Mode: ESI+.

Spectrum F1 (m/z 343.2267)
55.0551[16] [C4H7+], 67.0550[21] [C5H7+], 71.0499[18], 79.0550[16] [C6H7+], 81.0705[23] [C6H9+], 91.0548[24] [C7H7+], 93.0704[46] [C7H9+], 95.0497[39] [C6H7O+], 95.0860[53] [C7H11+], 97.0652[10] [C6H9O+], 105.0703[65] [C8H9+], 107.0859[46] [C8H11+], 109.0651[14] [C7H9O+], 117.0700[21] [C9H9+], 119.0857[21] [C9H11+], 121.0650[15] [C8H9O+], 121.1014[11] [C9H13+], 123.0807[22] [C8H11O+], 133.1012[15] [C10H13+], 135.0807[19] [C9H11O+], 135.1168[14], 145.1012[66] [C11H13+ (C11H18O3 lost)], 147.0804[11] [C10H11O+ (C12H20O2 lost)], 151.0753[33] [C9H11O2+ (C13H20O lost)], 163.1119[50] [C11H15O+ (C11H16O2 lost)], 165.0913[16] [C10H13O2+ (C12H18O lost)], 221.1540[19], 343.2266[100] [precursor]
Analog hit: Tibolone | C#CC1(O)CCC2C3C(C)CC4=C(CCC(=O)C4)C3CCC21C | [M+H]+ | delta +30.0106 | +CH2O. (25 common, 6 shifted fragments) That gives C22H30O3 ([M+H]+). Treat the relationship as a lead only. Energy setting: 27.5.

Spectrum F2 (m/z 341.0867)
85.0291[2] [C4H5O2+], 123.0443[10] [C7H7O2+], 133.0286[8] [C8H5O2+], 137.0598[3], 151.0391[3] [C8H7O3+ (C7H10O6 lost)], 179.0340[100] [C9H7O4+ (C6H10O5 lost)]
Putatively Esculin (C15H16O9, [M+H]+): O=c1ccc2cc(OC3OC(CO)C(O)C(O)C3O)c(O)cc2o1 Alternative with the same formula: Cichoriin (O=c1ccc2cc(O)c(OC3OC(CO)C(O)C(O)C3O)cc2o1). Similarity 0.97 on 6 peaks. Energy setting: 27.5.

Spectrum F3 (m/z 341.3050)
55.0551[48] [C4H7+], 57.0708[51] [C4H9+], 67.0550[23] [C5H7+], 69.0707[100] [C5H9+], 71.0863[35] [C5H11+], 81.0706[49] [C6H9+], 83.0862[69] [C6H11+], 85.1017[26] [C6H13+], 93.0704[21] [C7H9+], 95.0861[48] [C7H11+], 97.0652[11] [C6H9O+], 97.1017[54] [C7H13+], 105.0703[13] [C8H9+], 107.0859[27] [C8H11+], 109.1014[28] [C8H13+], 111.1172[31] [C8H15+], 115.0756[12] [C6H11O2+], 119.0858[12] [C9H11+], 121.1012[12] [C9H13+], 123.1168[16] [C9H15+], 125.1324[15] [C9H17+], 135.1171[12] [C10H15+], 137.1322[14] [C10H17+], 147.1167[13] [C11H15+ (C10H26O3 lost)], 161.1327[15] [C12H17+ (C9H24O3 lost)], 165.1275[15] [C11H17O+ (C10H24O2 lost)], 179.1430[15] [C12H19O+ (C9H22O2 lost)], 287.2730[12] [C21H35+ (3 H2O lost)]
The ion is C21H41O3+. Energy setting: 27.5.

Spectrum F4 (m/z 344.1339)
69.0343[4] [C4H5O+], 85.0290[18] [C4H5O2+], 91.0547[4] [C7H7+], 97.0289[4] [C5H5O2+], 119.0494[16] [C8H7O+], 123.0444[2], 127.0392[4], 145.0495[4], 147.0440[100] [C9H7O2+ (C6H15NO6 lost)], 165.0547[55] [C9H9O3+ (C6H13NO5 lost)]
Ion C15H22NO8+, likely [M+NH4]+ of C15H18O8; structure open. Class: Organooxygen compounds. Energy setting: 27.5.
Chance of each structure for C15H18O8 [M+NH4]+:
- O=C(O)C=Cc1ccc(OC2OC(CO)C(O)C(O)C2O)cc1, p=30%
- Coumaroyl Hexoside, O=C(C=Cc1ccc(O)cc1)OC1OC(CO)C(O)C(O)C1O, p=8%
- O=C(O)C=Cc1ccccc1OC1OC(CO)C(O)C(O)C1O, p=5%
- something else, p=57%

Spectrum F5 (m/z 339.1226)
145.0283[5] [C9H5O2+ (C11H14O3 lost)], 159.0805[5] [C11H11O+ (C9H8O4 lost)], 177.0547[8] [C10H9O3+ (C10H10O2 lost)], 185.0600[5] [C12H9O2+ (C8H10O3 lost)], 190.0778[6] [C15H10+•], 191.0855[7] [C15H11+ (C5H8O5 lost)], 207.0806[8] [C15H11O+ (C5H8O4 lost)], 218.0726[8] [C16H10O+•], 219.0804[17] [C16H11O+ (C4H8O4 lost)], 220.0881[8] [C16H12O+•], 221.0602[8] [C15H9O2+ (C5H10O3 lost)], 229.0860[11] [C14H13O3+ (C6H6O2 lost)], 235.0751[14] [C16H11O2+ (C4H8O3 lost)], 236.0831[14] [C16H12O2+•], 247.0750[9] [C17H11O2+ (C3H8O3 lost)], 251.1068[19] [C17H15O2+ (C3H4O3 lost)], 263.0702[8] [C17H11O3+ (C3H8O2 lost)], 264.0779[25] [C17H12O3+•], 265.0854[11] [C17H13O3+ (C3H6O2 lost)], 278.0932[5] [C18H14O3+•], 279.1014[17] [C18H15O3+ (C2H4O2 lost)], 281.0809[10] [C17H13O4+ (C3H6O lost)], 293.0807[5] [C18H13O4+ (C2H6O lost)], 307.0962[40] [C19H15O4+ (CH4O lost)], 308.1030[9], 311.1277[52] [C19H19O4+ (CO lost)], 324.0989[5], 339.1225[100] [precursor]
The ion is C20H19O5+. Energy setting: 27.5.

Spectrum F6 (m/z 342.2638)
55.0551[56] [C4H7+], 58.0659[13], 67.0550[19] [C5H7+], 69.0343[7] [C4H5O+], 69.0706[29] [C5H9+], 79.0549[32] [C6H7+], 81.0705[29] [C6H9+], 83.0861[35] [C6H11+], 91.0548[15] [C7H7+], 93.0704[24] [C7H9+], 95.0861[13] [C7H11+], 97.0656[7] [C6H9O+], 97.1016[79] [C7H13+], 105.0703[18] [C8H9+], 107.0859[91] [C8H11+], 119.0859[12] [C9H11+], 125.0962[75] [C8H13O+], 133.1009[12] [C10H13+], 135.0805[16] [C9H11O+], 145.1010[13] [C11H13+ (C8H23NO4 lost)], 147.1167[10] [C11H15+ (C8H21NO4 lost)], 153.0910[11] [C9H13O2+ (C10H23NO2 lost)], 203.1277[100] [C10H19O4+ (C9H17N lost)], 257.1903[17] [C18H25O+ (CH11NO3 lost)], 275.2003[56] [C18H27O2+ (CH9NO2 lost)], 289.2159[22] [C19H29O2+ (2 H2O + NH3 lost)], 297.1112[8], 307.2266[19] [C19H31O3+ (H2O + NH3 lost)]
Ion C19H36NO4+, likely [M+NH4]+ of C19H32O4; structure open. Energy setting: 27.5.

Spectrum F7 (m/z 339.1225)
81.0705[6] [C6H9+], 137.0599[11] [C8H9O2+], 177.0546[10] [C10H9O3+ (C10H10O2 lost)], 191.0857[6] [C15H11+ (C5H8O5 lost)], 207.0808[6] [C15H11O+ (C5H8O4 lost)], 218.0729[7] [C16H10O+•], 219.0805[16] [C16H11O+ (C4H8O4 lost)], 220.0884[5] [C16H12O+•], 221.0595[7] [C15H9O2+ (C5H10O3 lost)], 235.0751[13] [C16H11O2+ (C4H8O3 lost)], 236.0831[11] [C16H12O2+•], 247.0754[11] [C17H11O2+ (C3H8O3 lost)], 249.0905[6] [C17H13O2+ (C3H6O3 lost)], 251.1067[13] [C17H15O2+ (C3H4O3 lost)], 253.0858[5] [C16H13O3+ (C4H6O2 lost)], 263.0707[6] [C17H11O3+ (C3H8O2 lost)], 264.0777[15] [C17H12O3+•], 265.0857[12] [C17H13O3+ (C3H6O2 lost)], 275.0705[5] [C18H11O3+ (C2H8O2 lost)], 277.0855[7] [C18H13O3+ (C2H6O2 lost)], 278.0930[6], 279.1013[14] [C18H15O3+ (C2H4O2 lost)], 281.0813[9] [C17H13O4+ (C3H6O lost)], 307.0961[21] [C19H15O4+ (CH4O lost)], 308.1026[6], 311.1278[42] [C19H19O4+ (CO lost)], 321.1127[8] [C20H17O4+ (H2O lost)], 339.1227[100] [precursor]
The ion is C20H19O5+. Energy setting: 27.5.

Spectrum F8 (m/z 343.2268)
55.0551[14] [C4H7+], 67.0551[19] [C5H7+], 71.0500[19] [C4H7O+], 79.0549[18] [C6H7+], 81.0706[20] [C6H9+], 91.0548[25] [C7H7+], 93.0705[53] [C7H9+], 95.0497[47] [C6H7O+], 95.0861[61] [C7H11+], 97.0654[11] [C6H9O+], 105.0703[56] [C8H9+], 107.0859[39] [C8H11+], 109.0651[16] [C7H9O+], 117.0702[24] [C9H9+], 119.0858[21] [C9H11+], 121.0651[14] [C8H9O+], 121.1013[14] [C9H13+], 123.0807[18] [C8H11O+], 130.0780[14] [C10H10+•], 133.1013[13] [C10H13+], 135.0806[21] [C9H11O+], 135.1170[11] [C10H15+], 145.1013[65] [C11H13+ (C11H18O3 lost)], 151.0755[32] [C9H11O2+ (C13H20O lost)], 163.1118[52] [C11H15O+ (C11H16O2 lost)], 165.0912[17] [C10H13O2+ (C12H18O lost)], 221.1537[24] [C14H21O2+ (C8H10O lost)], 343.2268[100] [precursor]
The ion is C22H31O3+. Energy setting: 27.5.

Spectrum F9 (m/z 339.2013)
55.0551[6] [C4H7+], 56.9656[4], 67.0550[35] [C5H7+], 71.0499[68] [C4H7O+], 79.0548[5] [C6H7+], 81.0705[67] [C6H9+], 85.0291[12] [C4H5O2+], 85.0654[15] [C5H9O+], 91.0547[6] [C7H7+], 95.0859[10] [C7H11+], 98.9758[4], 119.0494[14] [C8H7O+], 122.0602[7], 123.0441[4] [C7H7O2+], 123.1170[19] [C9H15+], 133.0650[5] [C9H9O+], 136.0619[10], 138.0913[6], 139.0388[7] [C7H7O3+], 141.1273[100] [C9H17O+ (C6H14O7 lost)], 147.0440[62] [C9H7O2+ (C6H24O6 lost)], 150.0549[4], 159.1380[70] [C9H19O2+ (C6H12O6 lost)], 163.0391[13] [C9H7O3+ (C6H24O5 lost)], 177.0551[6] [C10H9O3+ (C5H22O5 lost)], 177.1486[32] [C9H21O3+ (C6H10O5 lost)], 203.0338[9], 237.0282[5]
Ion C15H31O8+, likely [M+H]+ of C15H30O8; structure open. Energy setting: 27.5.

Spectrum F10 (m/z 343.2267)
55.0552[14] [C4H7+], 67.0550[20] [C5H7+], 71.0499[20], 79.0550[17] [C6H7+], 81.0705[25] [C6H9+], 91.0548[29] [C7H7+], 93.0704[62] [C7H9+], 95.0497[45] [C6H7O+], 95.0861[63] [C7H11+], 97.0653[15] [C6H9O+], 105.0703[69] [C8H9+], 107.0859[53] [C8H11+], 109.0652[14] [C7H9O+], 117.0702[25] [C9H9+], 119.0858[25] [C9H11+], 121.0648[13] [C8H9O+], 121.1015[17] [C9H13+], 123.0807[21] [C8H11O+], 130.0780[13] [C10H10+•], 133.1015[14] [C10H13+], 135.0807[20] [C9H11O+], 135.1170[13], 145.1013[71] [C11H13+ (C11H18O3 lost)], 151.0755[43] [C9H11O2+ (C13H20O lost)], 163.1117[51] [C11H15O+ (C11H16O2 lost)], 165.0910[15] [C10H13O2+ (C12H18O lost)], 221.1535[30], 343.2267[100] [precursor]
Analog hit: Tibolone | C#CC1(O)CCC2C3C(C)CC4=C(CCC(=O)C4)C3CCC21C | [M+H]+ | delta +30.0106 | +CH2O. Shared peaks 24, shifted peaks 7. So [M+H]+ of C22H30O3. Treat the relationship as a lead only. Energy setting: 27.5.

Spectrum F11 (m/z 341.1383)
137.0597[100] [C8H9O2+], 175.0754[21] [C11H11O2+ (C9H10O3 lost)], 187.0753[45] [C12H11O2+ (C8H10O3 lost)], 189.0909[16] [C12H13O2+ (C8H8O3 lost)], 203.0857[12] [C16H11+ (C4H10O5 lost)], 211.0754[17] [C14H11O2+ (C6H10O3 lost)], 217.0858[18] [C13H13O3+ (C7H8O2 lost)], 219.0806[8] [C16H11O+ (C4H10O4 lost)], 227.0702[22] [C14H11O3+ (C6H10O2 lost)], 231.0805[16] [C17H11O+ (C3H10O4 lost)], 239.0706[17] [C15H11O3+ (C5H10O2 lost)], 240.0775[12] [C15H12O3+•], 247.0751[8] [C17H11O2+ (C3H10O3 lost)], 248.0840[19] [C17H12O2+•], 255.0650[19] [C15H11O4+ (C5H10O lost)], 256.0729[11] [C15H12O4+•], 263.1068[22] [C18H15O2+ (C2H6O3 lost)], 270.0885[43] [C16H14O4+•], 271.0962[60] [C16H15O4+ (C4H6O lost)], 276.0785[11] [C18H12O3+•], 277.0850[8], 279.1028[11] [C18H15O3+ (C2H6O2 lost)], 283.0966[13] [C17H15O4+ (C3H6O lost)], 291.1013[62] [C19H15O3+ (CH6O2 lost)], 308.1035[9], 311.1279[14] [C19H19O4+ (CH2O lost)], 323.1278[62] [C20H19O4+ (H2O lost)], 341.1384[36] [precursor]
The ion is C20H21O5+. Energy setting: 27.5.

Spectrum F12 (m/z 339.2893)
55.0551[25] [C4H7+], 57.0344[14] [C3H5O+], 57.0707[12] [C4H9+], 67.0550[18] [C5H7+], 69.0707[40] [C5H9+], 71.0499[1], 71.0863[6] [C5H11+], 79.0549[8] [C6H7+], 81.0706[24] [C6H9+], 83.0862[26] [C6H11+], 85.0657[1], 85.1018[3] [C6H13+], 93.0704[12] [C7H9+], 95.0860[23] [C7H11+], 97.0651[4] [C6H9O+], 97.1017[13] [C7H13+], 107.0859[8] [C8H11+], 109.1015[9] [C8H13+], 111.0808[3] [C7H11O+], 111.1171[3] [C8H15+], 121.1015[10] [C9H13+], 123.1170[2] [C9H15+], 135.1169[9] [C10H15+], 149.1326[4] [C11H17+ (C10H22O3 lost)], 163.1476[1], 247.2420[3] [C18H31+ (C3H8O3 lost)], 265.2526[4] [C18H33O+ (C3H6O2 lost)], 339.2893[100] [precursor]
Ion C21H39O3+, likely [M+H-H2O]+ of C21H40O4; structure open. Class: Glycerolipids. Energy setting: 27.5.

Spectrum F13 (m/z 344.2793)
55.0551[39] [C4H7+], 67.0550[100] [C5H7+], 69.0707[32] [C5H9+], 71.0499[80] [C4H7O+], 71.0862[14] [C5H11+], 79.0549[39] [C6H7+], 81.0705[93] [C6H9+], 83.0861[23] [C6H11+], 88.0764[21], 91.0548[24] [C7H7+], 93.0704[49] [C7H9+], 95.0860[45] [C7H11+], 97.1017[19] [C7H13+], 99.0808[14] [C6H11O+], 105.0702[25] [C8H9+], 107.0858[27] [C8H11+], 109.1015[36] [C8H13+], 119.0862[18] [C9H11+], 121.1015[18] [C9H13+], 123.1169[24] [C9H15+], 135.1168[16] [C10H15+], 139.1120[19] [C9H15O+], 155.1068[14] [C9H15O2+ (C10H23NO2 lost)], 155.1429[48] [C10H19O+ (C9H19NO3 lost)], 173.1172[63] [C9H17O3+ (C10H21NO lost)], 277.2158[66] [C18H29O2+ (CH9NO2 lost)], 295.2275[22] [C18H31O3+ (CH7NO lost)], 313.0330[19]
The ion is C19H38NO4+. Class: Fatty Acyls. Energy setting: 27.5.

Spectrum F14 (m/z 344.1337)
69.0342[3], 85.0290[16] [C4H5O2+], 91.0548[4], 97.0288[3], 119.0493[16] [C8H7O+], 123.0442[2], 127.0391[3], 145.0496[4], 147.0440[100] [C9H7O2+ (C6H15NO6 lost)], 165.0546[52] [C9H9O3+ (C6H13NO5 lost)], 180.0866[2]
Ion C15H22NO8+, likely [M+NH4]+ of C15H18O8; structure open. Class: Organooxygen compounds. Energy setting: 27.5.
Chance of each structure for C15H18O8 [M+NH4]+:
- O=C(O)C=Cc1ccc(OC2OC(CO)C(O)C(O)C2O)cc1, p=30%
- Coumaroyl Hexoside, O=C(C=Cc1ccc(O)cc1)OC1OC(CO)C(O)C(O)C1O, p=8%
- O=C(O)C=Cc1ccccc1OC1OC(CO)C(O)C(O)C1O, p=5%
- something else, p=57%

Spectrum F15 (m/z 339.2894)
55.0551[29] [C4H7+], 57.0708[11] [C4H9+], 67.0550[30] [C5H7+], 69.0707[57] [C5H9+], 79.0549[12] [C6H7+], 81.0706[100] [C6H9+], 83.0862[34] [C6H11+], 85.0654[22] [C5H9O+], 93.0703[18] [C7H9+], 95.0861[95] [C7H11+], 97.1016[27] [C7H13+], 105.0703[15] [C8H9+], 107.0859[20] [C8H11+], 109.1015[55] [C8H13+], 111.1172[21] [C8H15+], 121.1015[16] [C9H13+], 123.1170[36] [C9H15+], 125.1324[8] [C9H17+], 133.1013[10] [C10H13+], 135.1170[15] [C10H15+], 137.1322[17] [C10H17+], 147.1170[11] [C11H15+ (C10H24O3 lost)], 149.1325[10] [C11H17+ (C10H22O3 lost)], 161.1325[10] [C12H17+ (C9H22O3 lost)], 165.1274[9] [C11H17O+ (C10H22O2 lost)], 303.2680[10] [C21H35O+ (2 H2O lost)], 321.2785[38] [C21H37O2+ (H2O lost)], 339.2906[25] [precursor]
The ion is C21H39O3+. Energy setting: 27.5.

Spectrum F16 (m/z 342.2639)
55.0552[29] [C4H7+], 58.0661[24], 67.0551[100] [C5H7+], 69.0707[51] [C5H9+], 79.0549[83] [C6H7+], 81.0706[92] [C6H9+], 83.0864[31] [C6H11+], 91.0549[63] [C7H7+], 93.0704[100] [C7H9+], 95.0496[28] [C6H7O+], 95.0860[56] [C7H11+], 97.0654[19] [C6H9O+], 97.1018[19] [C7H13+], 105.0703[56] [C8H9+], 107.0860[74] [C8H11+], 109.1016[39] [C8H13+], 117.0699[27] [C9H9+], 119.0857[34] [C9H11+], 121.1014[62] [C9H13+], 131.0861[30] [C10H11+], 133.1014[51] [C10H13+], 135.1177[26] [C10H15+], 137.0962[21] [C9H13O+], 145.1014[22] [C11H13+ (C8H23NO4 lost)], 147.1174[27] [C11H15+ (C8H21NO4 lost)], 173.1175[32] [C9H17O3+ (C10H19NO lost)], 275.2007[65] [C18H27O2+ (CH9NO2 lost)], 289.2161[17] [C19H29O2+ (2 H2O + NH3 lost)]
The ion is C19H36NO4+. Energy setting: 27.5.

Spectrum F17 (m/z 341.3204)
55.0552[13] [C4H7+], 67.0551[19] [C5H7+], 69.0707[36] [C5H9+], 79.0549[8] [C6H7+], 81.0706[65] [C6H9+], 83.0863[15] [C6H11+], 93.0704[26] [C7H9+], 95.0861[61] [C7H11+], 105.0703[20] [C8H9+], 107.0860[39] [C8H11+], 109.1016[50] [C8H13+], 119.0859[26] [C9H11+], 121.1015[35] [C9H13+], 123.1171[35] [C9H15+], 133.1013[22] [C10H13+], 135.1170[28] [C10H15+], 137.1327[19] [C10H17+], 147.1169[16] [C11H15+ (C14H26 lost)], 149.1326[18] [C11H17+ (C14H24 lost)], 159.1168[9] [C12H15+ (C13H26 lost)], 161.1326[16] [C12H17+ (C13H24 lost)], 163.1483[19] [C12H19+ (C13H22 lost)], 177.1641[10] [C13H21+ (C12H20 lost)], 189.1637[13] [C14H21+ (C11H20 lost)], 191.1795[14] [C14H23+ (C11H18 lost)], 203.1796[21] [C15H23+ (C10H18 lost)], 217.1953[18] [C16H25+ (C9H16 lost)], 341.3204[100] [precursor]
The ion is C25H41+. Energy setting: 27.5.

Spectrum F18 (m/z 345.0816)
69.0343[100] [C4H5O+], 70.0236[2], 81.0342[16] [C5H5O+], 81.0707[3], 85.0291[5] [C4H5O2+], 91.0548[3], 93.0705[2], 95.0497[3], 97.0289[22] [C5H5O2+], 98.9759[4], 99.0445[14] [C5H7O2+], 109.0288[2], 111.0443[3], 116.9862[3], 123.0448[2], 125.0236[3], 127.0390[3], 137.0596[7] [C8H9O2+], 139.0392[2], 145.0495[14] [C6H9O4+], 149.0605[2], 151.0391[3], 173.0124[2], 177.0547[3], 191.0227[2], 241.0706[8] [C11H13O6+ (C3H4O4 lost)], 313.0322[2], 327.0713[15] [C14H15O9+ (H2O lost)]
The ion is C14H17O10+. Energy setting: 27.5.

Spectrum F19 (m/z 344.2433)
55.0550[20] [C4H7+], 67.0551[56] [C5H7+], 69.0707[76] [C5H9+], 71.0498[32] [C4H7O+], 79.0549[43] [C6H7+], 81.0342[23] [C5H5O+], 81.0706[49] [C6H9+], 91.0548[53] [C7H7+], 93.0704[52] [C7H9+], 95.0498[46] [C6H7O+], 95.0858[32] [C7H11+], 97.0654[84] [C6H9O+], 105.0703[31] [C8H9+], 107.0857[30] [C8H11+], 109.0651[21] [C7H9O+], 109.1015[19] [C8H13+], 115.0759[42] [C6H11O2+], 119.0494[22] [C8H7O+], 119.0857[39] [C9H11+], 121.0649[17] [C8H9O+], 131.0853[18] [C10H11+], 133.1013[24] [C10H13+], 147.0441[94] [C9H7O2+ (C9H27NO3 lost)], 148.0475[28], 163.0390[100] [C9H7O3+ (C9H27NO2 lost)], 313.0348[40], 315.0146[25], 330.0367[30]
Ion C18H34NO5+, likely [M+NH4]+ of C18H30O5; structure open. Energy setting: 27.5.

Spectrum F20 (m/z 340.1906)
58.0660[4] [C3H8N+], 81.0705[3], 91.0548[10] [C7H7+], 93.0706[5] [C7H9+], 107.0857[4], 119.0495[21] [C8H7O+], 135.1170[4], 147.0441[100] [C9H7O2+ (C12H19NO lost)], 148.0476[3]
Precursor ion composition C21H26NO3+; no structure assigned. Energy setting: 27.5.

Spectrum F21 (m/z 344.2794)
55.0550[21] [C4H7+], 67.0551[87] [C5H7+], 69.0707[16] [C5H9+], 71.0499[100] [C4H7O+], 79.0549[19] [C6H7+], 81.0705[71] [C6H9+], 83.0863[14] [C6H11+], 91.0551[11] [C7H7+], 93.0705[22] [C7H9+], 95.0861[20] [C7H11+], 97.1016[10] [C7H13+], 105.0703[11] [C8H9+], 107.0860[13] [C8H11+], 109.1015[45] [C8H13+], 119.0860[11] [C9H11+], 121.1013[9] [C9H13+], 123.1171[22] [C9H15+], 125.0962[9] [C8H13O+], 133.1013[9] [C10H13+], 155.1068[7] [C9H15O2+ (C10H23NO2 lost)], 155.1430[48] [C10H19O+ (C9H19NO3 lost)], 161.1331[7] [C12H17+ (C7H21NO4 lost)], 173.1173[71] [C9H17O3+ (C10H21NO lost)], 277.2161[33] [C18H29O2+ (CH9NO2 lost)], 295.2271[9] [C18H31O3+ (CH7NO lost)], 313.0350[12], 315.0136[9], 330.0360[9]
Ion C19H38NO4+, likely [M+NH4]+ of C19H34O4; structure open. Energy setting: 27.5.

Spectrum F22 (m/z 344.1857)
91.0548[2], 105.0702[3] [C8H9+], 121.0650[74] [C8H9O+], 135.0806[10] [C9H11O+], 144.0569[2], 145.0648[6] [C10H9O+ (C10H17NO3 lost)], 147.0442[4] [C9H7O2+ (C11H19NO2 lost)], 159.0806[7] [C11H11O+ (C9H15NO3 lost)], 167.0704[8] [C9H11O3+ (C11H15NO lost)], 173.0599[10] [C11H9O2+ (C9H17NO2 lost)], 205.0860[6] [C12H13O3+ (C8H13NO lost)], 221.0962[3], 222.1134[2], 238.0983[2], 250.0985[2], 253.1223[2], 267.1014[2], 281.1166[4] [C18H17O3+ (C2H9NO lost)], 282.1253[2], 283.0964[2], 298.1191[5], 313.1433[18] [C19H21O4+ (CH5N lost)], 315.1587[2], 344.1856[100] [precursor]
The ion is C20H26NO4+. Class: Isoquinolines and derivatives. Energy setting: 27.5.

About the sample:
Organism listed for the study: Michelia maudiae
Instrument: Q Exactive
Title: Reference metabolome of Michelia maudiae, several tissues, redundant spectra removed
